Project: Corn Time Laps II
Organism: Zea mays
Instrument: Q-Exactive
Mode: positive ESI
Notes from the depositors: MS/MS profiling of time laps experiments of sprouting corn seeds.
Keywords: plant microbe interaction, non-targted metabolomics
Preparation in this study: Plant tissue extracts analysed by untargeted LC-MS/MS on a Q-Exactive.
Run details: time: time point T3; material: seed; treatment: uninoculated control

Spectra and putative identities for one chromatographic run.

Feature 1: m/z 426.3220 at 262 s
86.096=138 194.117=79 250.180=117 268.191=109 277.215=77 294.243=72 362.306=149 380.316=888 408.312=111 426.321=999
Ion C24H44NO5+, likely [M+H]+ of C24H43NO5; structure open.
Annotated peaks: 86.096 C5H12N+; 194.117 C11H16NO2+; 250.180 C15H24NO2+; 268.191 C15H26NO3+; 277.215 C18H29O2+; 294.243 C18H32NO2+; 362.306 C23H40NO2+ (CH2O2 + H2O lost); 380.316 C23H42NO3+ (CH2O2 lost); 408.312 C24H42NO4+ (H2O lost); 426.321 C24H44NO5+ precursor

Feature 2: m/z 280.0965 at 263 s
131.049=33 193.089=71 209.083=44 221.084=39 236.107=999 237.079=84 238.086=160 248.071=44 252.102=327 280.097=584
Best ion formula, uncertain: C17H14NO3+.
Annotated peaks: 236.107 C16H14NO+ (CO2 lost); 238.086 C15H12NO2+ (C2H2O lost); 248.071 C16H10NO2+ (CH4O lost); 252.102 C16H14NO2+ (CO lost); 280.097 C17H14NO3+ precursor

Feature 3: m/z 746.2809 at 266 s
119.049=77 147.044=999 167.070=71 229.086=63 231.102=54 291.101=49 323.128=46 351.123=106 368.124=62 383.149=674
Ion C40H44NO13+, likely [M+NH4]+ of C40H40O13; structure open.
Candidates for C40H40O13 [M+NH4]+, with the chance of each: COc1cc(C2OC(c3cc(OC)c(O)c(OC)c3)C(COC(=O)C=Cc3ccc(O)cc3)C2COC(=O)C=Cc2ccc(O)cc2)cc(OC)c1O (0.30); COc1cc(C2OC(c3cc(OC)c(O)c(OC)c3)C(COC(=O)C=Cc3ccc(O)cc3)C2COC(=O)C=Cc2ccc(O)cc2)cc(CO)c1O (0.07); none of these (0.63)
Annotated peaks: 119.049 C8H7O+; 147.044 C9H7O2+; 167.070 C9H11O3+; 229.086 C14H13O3+; 231.102 C14H15O3+; 291.101 C19H15O3+; 323.128 C20H19O4+; 351.123 C21H19O5+; 383.149 C22H23O6+

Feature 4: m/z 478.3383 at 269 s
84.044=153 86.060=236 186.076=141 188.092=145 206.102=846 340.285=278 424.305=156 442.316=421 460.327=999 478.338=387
Ion C24H48NO8+, likely [M+H]+ of C24H47NO8; structure open.
Annotated peaks: 84.044 C4H6NO+; 86.060 C4H8NO+; 186.076 C8H12NO4+; 188.092 C8H14NO4+; 206.102 C8H16NO5+; 340.285 C20H38NO3+; 424.305 C24H42NO5+ (3 H2O lost); 442.316 C24H44NO6+ (2 H2O lost); 460.327 C24H46NO7+ (H2O lost); 478.338 C24H48NO8+ precursor

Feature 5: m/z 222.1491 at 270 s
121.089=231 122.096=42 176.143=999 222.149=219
Ion formula C13H20NO2+; adduct and structure open. Likely class: Carboxylic acids and derivatives.
Annotated peaks: 121.089 C8H11N+•; 122.096 C8H12N+; 176.143 C12H18N+ (CH2O2 lost); 222.149 C13H20NO2+ precursor

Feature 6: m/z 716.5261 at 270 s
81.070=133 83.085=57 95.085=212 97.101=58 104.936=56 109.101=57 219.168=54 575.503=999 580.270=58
[M+H]+ of PE 34:2, C39H74NO8P (rule-based lipid annotation).
Annotated peaks: 81.070 C6H9+; 83.085 C6H11+; 95.085 C7H11+; 97.101 C7H13+; 109.101 C8H13+; 575.503 C37H67O4+

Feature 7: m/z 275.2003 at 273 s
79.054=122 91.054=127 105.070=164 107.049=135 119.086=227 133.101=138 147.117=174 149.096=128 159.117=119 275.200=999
Ion formula C18H27O2+; adduct and structure open. Likely class: Fatty Acyls.
Annotated peaks: 79.054 C6H7+; 91.054 C7H7+; 105.070 C8H9+; 107.049 C7H7O+; 119.086 C9H11+; 133.101 C10H13+; 147.117 C11H15+; 149.096 C10H13O+; 159.117 C12H15+; 275.200 C18H27O2+ precursor

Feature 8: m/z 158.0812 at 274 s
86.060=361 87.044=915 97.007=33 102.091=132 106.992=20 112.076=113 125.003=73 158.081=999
Best ion formula, uncertain: C7H12NO3+.
Annotated peaks: 86.060 C4H8NO+ (C3H4O2 lost); 87.044 C4H7O2+ (C3H5NO lost); 102.091 C5H12NO+ (C2O2 lost); 112.076 C6H10NO+ (CH2O2 lost); 158.081 C7H12NO3+ precursor

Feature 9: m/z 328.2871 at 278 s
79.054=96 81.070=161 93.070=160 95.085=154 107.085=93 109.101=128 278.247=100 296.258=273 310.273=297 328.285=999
Ion formula C19H38NO3+; adduct and structure open.
Candidates for C19H37NO3 [M+H]+, with the chance of each: methyl 12-(5-hydroxy-6-methylpiperidin-2-yl)dodecanoate, COC(=O)CCCCCCCCCCCC1CCC(O)C(C)N1 (0.08); CCCCCCC(O)CC1NC1CCCCCCCC(=O)OC (0.03); none of these (0.89)
Annotated peaks: 79.054 C6H7+; 81.070 C6H9+; 93.070 C7H9+; 95.085 C7H11+; 107.085 C8H11+; 109.101 C8H13+; 278.247 C18H32NO+ (CH6O2 lost); 296.258 C18H34NO2+ (CH4O lost); 310.273 C19H36NO2+ (H2O lost); 328.285 C19H38NO3+ precursor

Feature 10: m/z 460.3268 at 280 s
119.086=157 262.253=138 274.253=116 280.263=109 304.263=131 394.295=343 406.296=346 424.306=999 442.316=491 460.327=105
Ion C24H46NO7+, likely [M+H]+ of C24H45NO7; structure open.
Annotated peaks: 119.086 C9H11+; 262.253 C18H32N+; 280.263 C18H34NO+; 394.295 C23H40NO4+ (CH6O3 lost); 406.296 C24H40NO4+ (3 H2O lost); 424.306 C24H42NO5+ (2 H2O lost); 442.316 C24H44NO6+ (H2O lost); 460.327 C24H46NO7+ precursor

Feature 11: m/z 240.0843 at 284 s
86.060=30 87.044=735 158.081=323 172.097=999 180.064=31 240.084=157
Ion C9H15NNaO5+, likely [M+Na]+ of C9H15NO5; structure open. Likely class: Carboxylic acids and derivatives. This ion alone may not settle the call.
Annotated peaks: 87.044 C4H7O2+; 158.081 C7H12NO3+ (C2H3NaO2 lost); 172.097 C8H14NO3+ (CHNaO2 lost); 240.084 C9H15NNaO5+ precursor

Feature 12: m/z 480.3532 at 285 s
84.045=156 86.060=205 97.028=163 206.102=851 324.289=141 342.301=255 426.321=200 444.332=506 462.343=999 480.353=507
Ion C24H50NO8+, likely [M+H]+ of C24H49NO8; structure open.
Annotated peaks: 84.045 C4H6NO+; 86.060 C4H8NO+; 97.028 C5H5O2+; 206.102 C8H16NO5+; 342.301 C20H40NO3+; 426.321 C24H44NO5+ (3 H2O lost); 444.332 C24H46NO6+ (2 H2O lost); 462.343 C24H48NO7+ (H2O lost); 480.353 C24H50NO8+ precursor

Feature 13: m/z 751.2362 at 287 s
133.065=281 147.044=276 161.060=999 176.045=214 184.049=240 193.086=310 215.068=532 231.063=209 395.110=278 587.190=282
Ion C40H40NaO13+, likely [M+Na]+ of C40H40O13; structure open.
Annotated peaks: 133.065 C9H9O+; 147.044 C9H7O2+; 161.060 C10H9O2+; 176.045 C8H9NaO3+•; 184.049 C10H9NaO2+•; 193.086 C11H13O3+; 215.068 C11H12NaO3+; 231.063 C11H12NaO4+; 395.110 C20H20NaO7+

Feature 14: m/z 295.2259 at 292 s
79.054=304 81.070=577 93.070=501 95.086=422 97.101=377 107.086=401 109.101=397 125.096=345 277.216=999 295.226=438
Ion formula C18H31O3+; adduct and structure open.
Annotated peaks: 79.054 C6H7+; 81.070 C6H9+; 93.070 C7H9+; 95.086 C7H11+; 97.101 C7H13+; 107.086 C8H11+; 109.101 C8H13+; 125.096 C8H13O+; 277.216 C18H29O2+ (H2O lost); 295.226 C18H31O3+ precursor

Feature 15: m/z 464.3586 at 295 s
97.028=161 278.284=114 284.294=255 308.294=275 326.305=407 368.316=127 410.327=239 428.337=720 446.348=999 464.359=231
Ion C24H50NO7+, likely [M+H]+ of C24H49NO7; structure open.
Annotated peaks: 97.028 C5H5O2+; 284.294 C18H38NO+; 326.305 C20H40NO2+; 368.316 C22H42NO3+ (C2H8O4 lost); 410.327 C24H44NO4+ (3 H2O lost); 428.337 C24H46NO5+ (2 H2O lost); 446.348 C24H48NO6+ (H2O lost); 464.359 C24H50NO7+ precursor

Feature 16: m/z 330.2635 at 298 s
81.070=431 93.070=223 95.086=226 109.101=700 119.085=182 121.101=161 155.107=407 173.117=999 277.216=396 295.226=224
Ion C18H36NO4+, likely [M+NH4]+ of C18H32O4; structure open.
Annotated peaks: 81.070 C6H9+; 93.070 C7H9+; 95.086 C7H11+; 109.101 C8H13+; 119.085 C9H11+; 121.101 C9H13+; 155.107 C9H15O2+; 173.117 C9H17O3+; 277.216 C18H29O2+ (2 H2O + NH3 lost); 295.226 C18H31O3+ (H2O + NH3 lost)

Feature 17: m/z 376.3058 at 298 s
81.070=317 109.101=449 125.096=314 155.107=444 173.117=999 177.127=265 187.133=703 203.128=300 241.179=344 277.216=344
Ion C20H42NO5+, likely [M+NH4]+ of C20H38O5; structure open. Likely class: Fatty Acyls.
Annotated peaks: 81.070 C6H9+; 109.101 C8H13+; 125.096 C8H13O+; 155.107 C9H15O2+; 173.117 C9H17O3+; 177.127 C12H17O+; 187.133 C10H19O3+; 203.128 C10H19O4+; 277.216 C18H29O2+ (C2H13NO3 lost)

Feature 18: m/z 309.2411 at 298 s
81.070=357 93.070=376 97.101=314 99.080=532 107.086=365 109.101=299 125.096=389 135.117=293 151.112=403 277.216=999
Ion formula C19H33O3+; adduct and structure open. Likely class: Fatty Acyls.
Annotated peaks: 81.070 C6H9+; 93.070 C7H9+; 97.101 C7H13+; 99.080 C6H11O+; 107.086 C8H11+; 109.101 C8H13+; 125.096 C8H13O+; 135.117 C10H15+; 151.112 C10H15O+; 277.216 C18H29O2+ (CH4O lost)

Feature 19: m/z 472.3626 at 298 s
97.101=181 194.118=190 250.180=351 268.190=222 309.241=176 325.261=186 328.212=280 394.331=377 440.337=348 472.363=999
Ion C26H50NO6+, likely [M+H]+ of C26H49NO6; structure open.
Annotated peaks: 97.101 C7H13+; 194.118 C11H16NO2+; 250.180 C15H24NO2+; 268.190 C15H26NO3+; 309.241 C19H33O3+; 328.212 C17H30NO5+; 394.331 C24H44NO3+ (C2H6O3 lost); 440.337 C25H46NO5+ (CH4O lost); 472.363 C26H50NO6+ precursor

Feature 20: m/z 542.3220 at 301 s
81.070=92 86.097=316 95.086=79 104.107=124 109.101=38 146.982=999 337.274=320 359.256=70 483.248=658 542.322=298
Ion C26H50NNaO7P+, likely [M+Na]+ of C26H50NO7P; structure open. Likely class: Glycerophospholipids.
Annotated peaks: 81.070 C6H9+; 86.097 C5H12N+; 95.086 C7H11+; 104.107 C5H14NO+; 146.982 C2H5NaO4P+; 337.274 C21H37O3+; 483.248 C23H41NaO7P+ (C3H9N lost); 542.322 C26H50NNaO7P+ precursor

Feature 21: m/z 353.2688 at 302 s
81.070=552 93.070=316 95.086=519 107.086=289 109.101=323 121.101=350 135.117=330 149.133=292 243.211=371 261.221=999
Ion formula C21H37O4+; adduct and structure open. Likely class: Fatty Acyls.
Annotated peaks: 81.070 C6H9+; 93.070 C7H9+; 95.086 C7H11+; 107.086 C8H11+; 109.101 C8H13+; 121.101 C9H13+; 135.117 C10H15+; 149.133 C11H17+; 243.211 C18H27+; 261.221 C18H29O+ (C3H8O3 lost)

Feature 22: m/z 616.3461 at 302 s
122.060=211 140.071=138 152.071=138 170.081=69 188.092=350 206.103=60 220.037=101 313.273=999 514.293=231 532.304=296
Ion C27H55NO12P+, likely [M+H]+ of C27H54NO12P; structure open. Likely class: Glycerophospholipids.
Candidates for C27H54NO12P [M+H]+, with the chance of each: CCCCCCCCCCCCCCCC(=O)OCC(O)COP(=O)(O)OCCNCC1(O)OCC(O)C(O)C1O (0.24); CCCCCCCCCCCCCCCC(=O)OC(CO)COP(=O)(O)OCCNCC1(O)OCC(O)C(O)C1O (0.09); none of these (0.67)
Annotated peaks: 122.060 C7H8NO+; 140.071 C7H10NO2+; 152.071 C8H10NO2+; 170.081 C8H12NO3+; 188.092 C8H14NO4+; 206.103 C8H16NO5+; 220.037 C7H11NO5P+; 313.273 C19H37O3+; 514.293 C26H45NO7P+; 532.304 C26H47NO8P+ (CH8O4 lost)

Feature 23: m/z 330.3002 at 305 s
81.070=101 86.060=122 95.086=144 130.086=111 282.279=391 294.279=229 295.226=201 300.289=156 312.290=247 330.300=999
Ion formula C19H40NO3+; adduct and structure open.
Annotated peaks: 81.070 C6H9+; 86.060 C4H8NO+; 95.086 C7H11+; 130.086 C6H12NO2+; 282.279 C18H36NO+ (CH4O2 lost); 294.279 C19H36NO+ (2 H2O lost); 300.289 C18H38NO2+ (CH2O lost); 312.290 C19H38NO2+ (H2O lost); 330.300 C19H40NO3+ precursor

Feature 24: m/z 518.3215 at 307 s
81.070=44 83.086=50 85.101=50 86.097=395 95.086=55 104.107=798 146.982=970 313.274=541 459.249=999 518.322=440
C24H50NO7P, seen as [M+Na]+: LPC 16:0. Compound class: lysophosphatidylcholine.
Annotated peaks: 81.070 C6H9+; 83.086 C6H11+; 85.101 C6H13+; 86.097 C5H12N+; 95.086 C7H11+; 104.107 C5H14NO+; 146.982 C2H5NaO4P+; 313.274 C19H37O3+; 459.249 C21H41NaO7P+ (C3H9N lost); 518.322 C24H50NNaO7P+ precursor

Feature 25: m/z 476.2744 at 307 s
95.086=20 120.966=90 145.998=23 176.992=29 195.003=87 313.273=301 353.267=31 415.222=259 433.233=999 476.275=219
C21H44NO7P, seen as [M+Na]+: LPE 16:0. Compound class: lysophosphatidylethanolamine.
Annotated peaks: 95.086 C7H11+; 145.998 C2H6NNaO3P+; 176.992 C3H7NaO5P+; 195.003 C3H9NaO6P+; 313.273 C19H37O3+; 353.267 C19H38NaO4+; 415.222 C19H37NaO6P+ (C2H7NO lost); 433.233 C19H39NaO7P+ (C2H5N lost); 476.275 C21H44NNaO7P+ precursor

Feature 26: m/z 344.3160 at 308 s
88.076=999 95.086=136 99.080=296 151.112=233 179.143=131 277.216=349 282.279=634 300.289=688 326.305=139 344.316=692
Ion formula C20H42NO3+; adduct and structure open.
Annotated peaks: 88.076 C4H10NO+; 95.086 C7H11+; 99.080 C6H11O+; 151.112 C10H15O+; 179.143 C12H19O+; 282.279 C18H36NO+ (C2H6O2 lost); 300.289 C18H38NO2+ (C2H4O lost); 326.305 C20H40NO2+ (H2O lost); 344.316 C20H42NO3+ precursor

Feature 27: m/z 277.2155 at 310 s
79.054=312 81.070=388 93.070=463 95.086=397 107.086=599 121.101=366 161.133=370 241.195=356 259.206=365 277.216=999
Ion formula C18H29O2+; adduct and structure open. Possibly formed in the source.
Annotated peaks: 79.054 C6H7+; 81.070 C6H9+; 93.070 C7H9+; 95.086 C7H11+; 107.086 C8H11+; 121.101 C9H13+; 161.133 C12H17+; 241.195 C18H25+ (2 H2O lost); 259.206 C18H27O+ (H2O lost); 277.216 C18H29O2+ precursor

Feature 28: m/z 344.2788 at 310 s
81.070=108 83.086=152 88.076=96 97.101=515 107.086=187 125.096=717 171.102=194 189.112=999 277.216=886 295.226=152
Ion formula C19H38NO4+; adduct and structure open.
Annotated peaks: 81.070 C6H9+; 83.086 C6H11+; 97.101 C7H13+; 107.086 C8H11+; 125.096 C8H13O+; 171.102 C9H15O3+; 189.112 C9H17O4+; 277.216 C18H29O2+ (CH9NO2 lost); 295.226 C18H31O3+ (CH7NO lost)

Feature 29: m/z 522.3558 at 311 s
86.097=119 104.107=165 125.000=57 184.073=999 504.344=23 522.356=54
lysophosphatidylcholine; LPC 18:1; C26H52NO7P; [M+H]+. Double-bond position and branching are not determined.
Annotated peaks: 86.097 C5H12N+; 104.107 C5H14NO+; 125.000 C2H6O4P+; 184.073 C5H15NO4P+; 522.356 C26H53NO7P+ precursor

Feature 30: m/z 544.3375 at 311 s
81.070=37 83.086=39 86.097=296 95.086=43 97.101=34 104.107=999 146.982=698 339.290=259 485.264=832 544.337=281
LPC 18:1, C26H52NO7P, [M+Na]+ (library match). Double-bond position and branching are not determined. (lysophosphatidylcholine).
Annotated peaks: 81.070 C6H9+; 83.086 C6H11+; 86.097 C5H12N+; 95.086 C7H11+; 97.101 C7H13+; 104.107 C5H14NO+; 146.982 C2H5NaO4P+; 339.290 C21H39O3+; 485.264 C23H43NaO7P+ (C3H9N lost); 544.337 C26H52NNaO7P+ precursor

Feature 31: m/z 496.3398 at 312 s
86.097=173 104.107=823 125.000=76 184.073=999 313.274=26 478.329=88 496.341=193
Fragments are those of a lysophosphatidylcholine. Mass fits LPC 16:0, C24H50NO7P, as [M+H]+.
Annotated peaks: 86.097 C5H12N+; 104.107 C5H14NO+; 125.000 C2H6O4P+; 184.073 C5H15NO4P+; 478.329 C24H49NO6P+ (H2O lost); 496.341 C24H51NO7P+ precursor

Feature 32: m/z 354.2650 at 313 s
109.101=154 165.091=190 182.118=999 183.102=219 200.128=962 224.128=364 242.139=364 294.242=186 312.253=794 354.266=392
Ion formula C20H36NO4+; adduct and structure open.
Annotated peaks: 109.101 C8H13+; 165.091 C10H13O2+; 182.118 C10H16NO2+; 183.102 C10H15O3+; 200.128 C10H18NO3+; 224.128 C12H18NO3+; 242.139 C12H20NO4+; 294.242 C18H32NO2+ (C2H4O2 lost); 312.253 C18H34NO3+ (C2H2O lost); 354.266 C20H36NO4+ precursor

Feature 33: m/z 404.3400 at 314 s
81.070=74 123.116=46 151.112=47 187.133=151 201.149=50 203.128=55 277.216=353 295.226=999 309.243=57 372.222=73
Not annotated.

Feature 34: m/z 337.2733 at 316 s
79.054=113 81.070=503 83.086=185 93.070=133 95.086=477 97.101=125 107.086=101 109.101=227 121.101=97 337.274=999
Ion formula C21H37O3+; adduct and structure open.
Annotated peaks: 79.054 C6H7+; 81.070 C6H9+; 83.086 C6H11+; 93.070 C7H9+; 95.086 C7H11+; 97.101 C7H13+; 107.086 C8H11+; 109.101 C8H13+; 121.101 C9H13+; 337.274 C21H37O3+ precursor

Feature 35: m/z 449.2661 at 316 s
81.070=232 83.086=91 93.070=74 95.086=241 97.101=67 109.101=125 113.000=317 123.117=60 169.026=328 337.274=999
Ion C22H42O7P+, likely [M+H]+ of C22H41O7P; structure open. Likely class: Glycerophospholipids.
Candidates for C22H41O7P [M+H]+, with the chance of each: CCCCCC=CCC=CCCCCCCCC(=O)OCC(O)COP(=O)(O)OC (0.44); CCCCCC=CCC=CCCCCCCCC(=O)OC(CO)COP(=O)(O)OC (in silico) (0.05); none of these (0.51)
Annotated peaks: 81.070 C6H9+; 83.086 C6H11+; 93.070 C7H9+; 95.086 C7H11+; 97.101 C7H13+; 109.101 C8H13+; 113.000 CH6O4P+; 123.117 C9H15+; 169.026 C4H10O5P+; 337.274 C21H37O3+

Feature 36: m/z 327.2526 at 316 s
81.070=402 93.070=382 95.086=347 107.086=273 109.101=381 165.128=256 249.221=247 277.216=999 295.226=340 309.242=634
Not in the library, but it fragments like methyl (2E,6E,10R)-10,11-dihydroxy-3,7,11-trimethyldodeca-2,6-dienoate (COC(=O)C=C(C)CCC=C(C)CCC(O)C(C)(C)O) offset by +42.0470 = +C3H6. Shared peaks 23, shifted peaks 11. Likely C19H34O4, observed as [M+H]+. The formula is firmer than the structure.
Annotated peaks: 81.070 C6H9+; 93.070 C7H9+; 95.086 C7H11+; 107.086 C8H11+; 109.101 C8H13+; 165.128 C11H17O+; 249.221 C17H29O+ (C2H6O3 lost); 277.216 C18H29O2+ (CH6O2 lost); 295.226 C18H31O3+ (CH4O lost); 309.242 C19H33O3+ (H2O lost)

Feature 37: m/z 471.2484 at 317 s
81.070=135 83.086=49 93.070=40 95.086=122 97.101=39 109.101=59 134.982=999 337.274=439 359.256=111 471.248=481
Ion C22H41NaO7P+, likely [M+Na]+ of C22H41O7P; structure open. Likely class: Glycerophospholipids.
Candidates for C22H41O7P [M+Na]+, with the chance of each: CCCCCC=CCC=CCCCCCCCC(=O)OCC(O)COP(=O)(O)OC (0.43); CCCCCC=CCC=CCCCCCCCC(=O)OC(CO)COP(=O)(O)OC (in silico) (0.06); none of these (0.51)
Annotated peaks: 81.070 C6H9+; 83.086 C6H11+; 93.070 C7H9+; 95.086 C7H11+; 109.101 C8H13+; 134.982 CH5NaO4P+; 337.274 C21H37O3+; 359.256 C21H36NaO3+; 471.248 C22H41NaO7P+ precursor

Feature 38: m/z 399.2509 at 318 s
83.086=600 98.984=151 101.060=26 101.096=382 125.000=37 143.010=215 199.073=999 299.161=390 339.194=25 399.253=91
Level 3: C18H39O7P | [M+H]+ | Tri(butoxyethyl)phosphate or isomer | CCCCOCCOP(=O)(OCCOCCCC)OCCOCCCC. Belongs to Organic phosphoric acids and derivatives.
Annotated peaks: 83.086 C6H11+; 98.984 H4O4P+; 101.096 C6H13O+; 125.000 C2H6O4P+; 143.010 C2H8O5P+; 199.073 C6H16O5P+; 299.161 C12H28O6P+; 399.253 C18H40O7P+ precursor
